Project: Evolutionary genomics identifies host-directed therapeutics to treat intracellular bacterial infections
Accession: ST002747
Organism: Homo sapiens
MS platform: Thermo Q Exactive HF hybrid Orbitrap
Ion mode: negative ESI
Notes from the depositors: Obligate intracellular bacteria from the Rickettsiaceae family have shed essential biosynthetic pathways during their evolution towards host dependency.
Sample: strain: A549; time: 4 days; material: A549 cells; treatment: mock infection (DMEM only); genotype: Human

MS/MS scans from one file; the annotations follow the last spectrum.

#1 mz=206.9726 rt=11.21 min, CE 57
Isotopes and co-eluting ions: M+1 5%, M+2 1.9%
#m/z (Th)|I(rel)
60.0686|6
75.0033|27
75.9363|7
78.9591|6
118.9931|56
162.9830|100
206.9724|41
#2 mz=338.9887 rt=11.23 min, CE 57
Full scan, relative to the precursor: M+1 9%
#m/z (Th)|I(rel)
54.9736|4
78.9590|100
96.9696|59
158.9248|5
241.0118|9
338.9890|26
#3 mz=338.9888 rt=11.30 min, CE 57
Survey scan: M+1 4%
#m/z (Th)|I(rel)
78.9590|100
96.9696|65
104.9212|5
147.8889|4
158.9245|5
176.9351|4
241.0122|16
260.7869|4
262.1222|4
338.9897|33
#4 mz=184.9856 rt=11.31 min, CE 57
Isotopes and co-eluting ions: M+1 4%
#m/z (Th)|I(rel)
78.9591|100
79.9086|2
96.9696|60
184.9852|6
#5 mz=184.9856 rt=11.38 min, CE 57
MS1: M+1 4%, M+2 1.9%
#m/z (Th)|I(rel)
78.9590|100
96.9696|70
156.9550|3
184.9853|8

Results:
1 (206.9726): No confident match or formula.
2 (338.9887): Ion C6H13O12P2-, likely [M-H]- of C6H14O12P2; structure open. Likely class: Organooxygen compounds. Estimated probability 0.98.
Candidates for C6H14O12P2 [M-H]-, with the chance of each: Fosfructose, O=P(O)(O)OCC1OC(O)(COP(=O)(O)O)C(O)C1O 30%; 1,6-di-O-phosphono-fructose, O=C(COP(=O)(O)O)C(O)C(O)C(O)COP(=O)(O)O 14%; Fructose 2,6-bisphosphate, O=P(O)(O)OCC1OC(CO)(OP(=O)(O)O)C(O)C1O 13%; other 43%
Peak formulas, by exact mass: 338.9890 C6H13O12P2- precursor; 241.0118 C6H10O8P- (loss of H3PO4); 96.9696 H2O4P-; 78.9590 O3P-
3 (338.9888): Ion C6H13O12P2-, likely [M-H]- of C6H14O12P2; structure open. Likely class: Organooxygen compounds. Estimated probability 0.98.
Candidates for C6H14O12P2 [M-H]-, with the chance of each: Fosfructose, O=P(O)(O)OCC1OC(O)(COP(=O)(O)O)C(O)C1O 30%; 1,6-di-O-phosphono-fructose, O=C(COP(=O)(O)O)C(O)C(O)C(O)COP(=O)(O)O 14%; Fructose 2,6-bisphosphate, O=P(O)(O)OCC1OC(CO)(OP(=O)(O)O)C(O)C1O 13%; other 43%
Peak formulas, by exact mass: 338.9897 C6H13O12P2- precursor; 241.0122 C6H10O8P- (loss of H3PO4); 96.9696 H2O4P-; 78.9590 O3P-
4 (184.9856): Ion C3H6O7P-, likely [M-H]- of C3H7O7P; structure open. Estimated probability 0.96.
Candidates for C3H7O7P [M-H]-, with the chance of each: 3-phosphoglyceric acid, O=C(O)C(O)COP(=O)(O)O 14%; 2-phosphoglyceric acid, O=C(O)C(CO)OP(=O)(O)O 7%; other 79%
Peak formulas, by exact mass: 184.9852 C3H6O7P- precursor; 96.9696 H2O4P- (loss of C3H4O3); 78.9591 O3P- (loss of C3H6O4)
5 (184.9856): Ion C3H6O7P-, likely [M-H]- of C3H7O7P; structure open. Estimated probability 0.99.
Candidates for C3H7O7P [M-H]-, with the chance of each: 3-phosphoglyceric acid, O=C(O)C(O)COP(=O)(O)O 30%; 2-phosphoglyceric acid, O=C(O)C(CO)OP(=O)(O)O 25%; phosphono 2,3-dihydroxypropanoate, O=C(OP(=O)(O)O)C(O)CO 7%; other 38%
Peak formulas, by exact mass: 184.9853 C3H6O7P- precursor; 96.9696 H2O4P- (loss of C3H4O3); 78.9590 O3P- (loss of C3H6O4)
